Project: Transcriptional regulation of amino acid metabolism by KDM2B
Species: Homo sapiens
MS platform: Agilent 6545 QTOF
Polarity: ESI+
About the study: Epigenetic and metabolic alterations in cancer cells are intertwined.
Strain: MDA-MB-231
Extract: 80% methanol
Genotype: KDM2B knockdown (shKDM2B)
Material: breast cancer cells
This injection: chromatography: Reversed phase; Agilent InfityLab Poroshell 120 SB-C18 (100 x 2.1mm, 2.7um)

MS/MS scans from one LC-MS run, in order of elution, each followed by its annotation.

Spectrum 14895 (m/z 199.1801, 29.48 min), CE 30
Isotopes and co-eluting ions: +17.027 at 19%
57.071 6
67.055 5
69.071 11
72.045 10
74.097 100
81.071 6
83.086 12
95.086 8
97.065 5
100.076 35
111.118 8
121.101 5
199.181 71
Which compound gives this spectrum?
Ion C11H23N2O+, likely [M+H]+ of C11H22N2O; structure open. Likely class: Organic carbonic acids and derivatives. Estimated probability 0.96.
Candidates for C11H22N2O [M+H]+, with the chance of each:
  3-cyclohexyl-1,1-diethylurea, CCN(CC)C(=O)NC1CCCCC1, p=0.26
  other, p=0.74
Peak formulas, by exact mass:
  57.071 = C4H9+
  67.055 = C5H7+
  69.071 = C5H9+
  72.045 = C3H6NO+
  74.097 = C4H12N+
  81.071 = C6H9+
  83.086 = C6H11+
  95.086 = C7H11+
  97.065 = C6H9O+
  100.076 = C5H10NO+ (loss of C6H13N)
  111.118 = C8H15+ (loss of C3H8N2O)
  121.101 = C9H13+ (loss of C2H10N2O)
  199.181 = precursor

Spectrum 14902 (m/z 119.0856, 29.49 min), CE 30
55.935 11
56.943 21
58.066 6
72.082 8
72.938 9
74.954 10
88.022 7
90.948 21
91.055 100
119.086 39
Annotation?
The ion is C9H11+. May be an in-source fragment. Estimated probability 0.98.
Peak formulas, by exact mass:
  91.055 = C7H7+ (loss of C2H4)
  119.086 = precursor

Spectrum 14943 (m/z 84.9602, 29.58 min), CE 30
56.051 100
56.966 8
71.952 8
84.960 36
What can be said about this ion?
Unassigned.

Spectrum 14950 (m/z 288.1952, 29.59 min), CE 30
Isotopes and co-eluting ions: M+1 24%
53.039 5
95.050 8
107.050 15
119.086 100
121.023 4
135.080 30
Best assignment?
Ion C18H26NO2+, likely [M+NH4]+ of C18H22O2; structure open. Likely class: Benzene and substituted derivatives. Estimated probability 0.97.
Candidates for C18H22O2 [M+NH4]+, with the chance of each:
  Dicumyl peroxide, CC(C)(OOC(C)(C)c1ccccc1)c1ccccc1, p=0.10
  other, p=0.90
Peak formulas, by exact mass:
  53.039 = C4H5+
  95.050 = C6H7O+
  107.050 = C7H7O+
  119.086 = C9H11+
  135.080 = C9H11O+

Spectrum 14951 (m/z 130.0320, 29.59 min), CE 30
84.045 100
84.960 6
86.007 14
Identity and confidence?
The ion is C5H8NOS+. May be an in-source fragment. Estimated probability 1.00.
Peak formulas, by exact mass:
  84.045 = C4H6NO+ (loss of CH2S)
  86.007 = C3H4NS+ (loss of C2H4O)

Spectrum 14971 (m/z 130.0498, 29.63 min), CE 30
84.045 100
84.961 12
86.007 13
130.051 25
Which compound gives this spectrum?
The ion is C5H8NO3+. Likely class: Carboxylic acids and derivatives. Estimated probability 0.99.
Candidates, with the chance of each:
  glutamic acid, NC(CCC(=O)O)C(=O)O as [M+H-H2O]+, p=0.30
  Pyroglutamic acid, O=C1CCC(C(=O)O)N1 as [M+H]+, p=0.18
  4-hydroxy-2,3-dihydro-1H-pyrrole-2-carboxylic acid, O=C(O)C1CC(O)=CN1 as [M+H]+, p=0.06
  1-formylazetidine-2-carboxylic acid, O=CN1CCC1C(=O)O as [M+H]+, p=0.03
  other, p=0.43
Peak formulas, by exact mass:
  84.045 = C4H6NO+ (loss of CH2O2)
  130.051 = precursor

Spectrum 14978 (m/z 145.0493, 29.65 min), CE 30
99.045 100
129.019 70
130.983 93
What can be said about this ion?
The ion is C6H9O4+. May be an in-source fragment. Estimated probability 1.00.
Peak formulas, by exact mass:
  99.045 = C5H7O2+ (loss of CH2O2)
  129.019 = C5H5O4+ (loss of CH4)

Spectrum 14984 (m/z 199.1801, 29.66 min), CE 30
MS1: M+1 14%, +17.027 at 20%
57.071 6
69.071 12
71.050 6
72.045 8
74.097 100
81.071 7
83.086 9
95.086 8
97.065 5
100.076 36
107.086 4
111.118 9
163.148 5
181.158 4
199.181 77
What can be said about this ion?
Ion C11H23N2O+, likely [M+H]+ of C11H22N2O; structure open. Estimated probability 0.96.
Candidates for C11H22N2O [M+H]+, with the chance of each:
  3-cyclohexyl-1,1-diethylurea, CCN(CC)C(=O)NC1CCCCC1, p=0.27
  other, p=0.73
Peak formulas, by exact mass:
  57.071 = C4H9+
  69.071 = C5H9+
  71.050 = C4H7O+
  72.045 = C3H6NO+
  74.097 = C4H12N+
  81.071 = C6H9+
  83.086 = C6H11+
  95.086 = C7H11+
  97.065 = C6H9O+
  100.076 = C5H10NO+ (loss of C6H13N)
  107.086 = C8H11+ (loss of C3H12N2O)
  111.118 = C8H15+ (loss of C3H8N2O)
  199.181 = precursor

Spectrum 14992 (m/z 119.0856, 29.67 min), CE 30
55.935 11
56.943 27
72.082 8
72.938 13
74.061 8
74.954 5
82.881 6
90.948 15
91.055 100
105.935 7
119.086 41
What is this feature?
The ion is C9H11+. May be an in-source fragment. Estimated probability 0.98.
Peak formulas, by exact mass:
  91.055 = C7H7+ (loss of C2H4)
  119.086 = precursor

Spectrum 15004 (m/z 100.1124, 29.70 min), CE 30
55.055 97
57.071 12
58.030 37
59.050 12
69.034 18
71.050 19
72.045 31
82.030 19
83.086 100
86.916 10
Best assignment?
The ion is C6H14N+. Estimated probability 0.97.
Peak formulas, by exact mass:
  55.055 = C4H7+ (loss of C2H7N)
  57.071 = C4H9+ (loss of C2H5N)
  83.086 = C6H11+ (loss of NH3)

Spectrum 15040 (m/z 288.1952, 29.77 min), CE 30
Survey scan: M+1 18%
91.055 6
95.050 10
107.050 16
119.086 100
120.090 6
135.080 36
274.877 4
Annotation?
Ion C18H26NO2+, likely [M+NH4]+ of C18H22O2; structure open. Likely class: Benzene and substituted derivatives. Estimated probability 0.98.
Candidates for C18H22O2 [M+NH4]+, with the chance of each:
  Dicumyl peroxide, CC(C)(OOC(C)(C)c1ccccc1)c1ccccc1, p=0.10
  other, p=0.90
Peak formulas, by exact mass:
  91.055 = C7H7+
  95.050 = C6H7O+
  107.050 = C7H7O+
  119.086 = C9H11+
  135.080 = C9H11O+

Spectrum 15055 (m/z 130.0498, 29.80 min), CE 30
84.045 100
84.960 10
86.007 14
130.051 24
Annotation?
The ion is C5H8NO3+. Likely class: Carboxylic acids and derivatives. Estimated probability 0.99.
Candidates, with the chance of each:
  glutamic acid, NC(CCC(=O)O)C(=O)O as [M+H-H2O]+, p=0.30
  Pyroglutamic acid, O=C1CCC(C(=O)O)N1 as [M+H]+, p=0.18
  4-hydroxy-2,3-dihydro-1H-pyrrole-2-carboxylic acid, O=C(O)C1CC(O)=CN1 as [M+H]+, p=0.06
  1-formylazetidine-2-carboxylic acid, O=CN1CCC1C(=O)O as [M+H]+, p=0.03
  other, p=0.43
Peak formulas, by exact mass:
  84.045 = C4H6NO+ (loss of CH2O2)
  130.051 = precursor

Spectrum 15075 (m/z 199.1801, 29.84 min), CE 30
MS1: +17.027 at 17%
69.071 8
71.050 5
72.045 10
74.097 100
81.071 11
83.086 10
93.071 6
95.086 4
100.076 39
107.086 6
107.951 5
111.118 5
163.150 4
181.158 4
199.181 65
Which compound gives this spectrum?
Ion C11H23N2O+, likely [M+H]+ of C11H22N2O; structure open. Estimated probability 0.95.
Candidates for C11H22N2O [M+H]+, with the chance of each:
  3-cyclohexyl-1,1-diethylurea, CCN(CC)C(=O)NC1CCCCC1, p=0.26
  other, p=0.74
Peak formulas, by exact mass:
  69.071 = C5H9+
  71.050 = C4H7O+
  72.045 = C3H6NO+
  74.097 = C4H12N+
  81.071 = C6H9+
  83.086 = C6H11+
  93.071 = C7H9+
  95.086 = C7H11+
  100.076 = C5H10NO+ (loss of C6H13N)
  107.086 = C8H11+ (loss of C3H12N2O)
  111.118 = C8H15+ (loss of C3H8N2O)
  199.181 = precursor

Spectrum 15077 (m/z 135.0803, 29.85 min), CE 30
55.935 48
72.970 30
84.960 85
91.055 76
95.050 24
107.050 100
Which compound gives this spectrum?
The ion is C9H11O+. Estimated probability 1.00.
Peak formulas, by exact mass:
  91.055 = C7H7+ (loss of C2H4O)
  95.050 = C6H7O+ (loss of C3H4)
  107.050 = C7H7O+ (loss of C2H4)

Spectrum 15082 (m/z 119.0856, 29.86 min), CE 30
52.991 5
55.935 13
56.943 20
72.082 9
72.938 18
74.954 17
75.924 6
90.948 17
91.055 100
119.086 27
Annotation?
The ion is C9H11+. May be an in-source fragment. Estimated probability 0.97.
Peak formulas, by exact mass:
  91.055 = C7H7+ (loss of C2H4)
  119.086 = precursor

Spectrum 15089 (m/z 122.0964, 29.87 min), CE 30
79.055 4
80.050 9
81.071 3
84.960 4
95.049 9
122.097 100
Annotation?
The ion is C8H12N+. Estimated probability 0.97.
Peak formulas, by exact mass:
  79.055 = C6H7+ (loss of C2H5N)
  80.050 = C5H6N+ (loss of C3H6)
  81.071 = C6H9+ (loss of C2H3N)
  122.097 = precursor

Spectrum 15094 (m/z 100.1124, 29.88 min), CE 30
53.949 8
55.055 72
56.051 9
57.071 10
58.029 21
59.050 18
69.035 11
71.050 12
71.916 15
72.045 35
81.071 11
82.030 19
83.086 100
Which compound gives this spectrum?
The ion is C6H14N+. Estimated probability 0.97.
Peak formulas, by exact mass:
  55.055 = C4H7+ (loss of C2H7N)
  56.051 = C3H6N+ (loss of C3H8)
  83.086 = C6H11+ (loss of NH3)

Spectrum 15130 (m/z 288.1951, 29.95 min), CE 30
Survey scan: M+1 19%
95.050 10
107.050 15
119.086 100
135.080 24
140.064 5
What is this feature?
Ion C18H26NO2+, likely [M+NH4]+ of C18H22O2; structure open. Estimated probability 0.98.
Candidates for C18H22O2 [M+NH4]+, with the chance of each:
  Dicumyl peroxide, CC(C)(OOC(C)(C)c1ccccc1)c1ccccc1, p=0.10
  other, p=0.90
Peak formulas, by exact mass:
  95.050 = C6H7O+
  107.050 = C7H7O+
  119.086 = C9H11+
  135.080 = C9H11O+

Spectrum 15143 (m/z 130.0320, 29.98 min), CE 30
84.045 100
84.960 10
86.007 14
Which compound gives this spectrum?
The ion is C5H8NOS+. May be an in-source fragment. Estimated probability 1.00.
Peak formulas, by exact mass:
  84.045 = C4H6NO+ (loss of CH2S)
  86.007 = C3H4NS+ (loss of C2H4O)
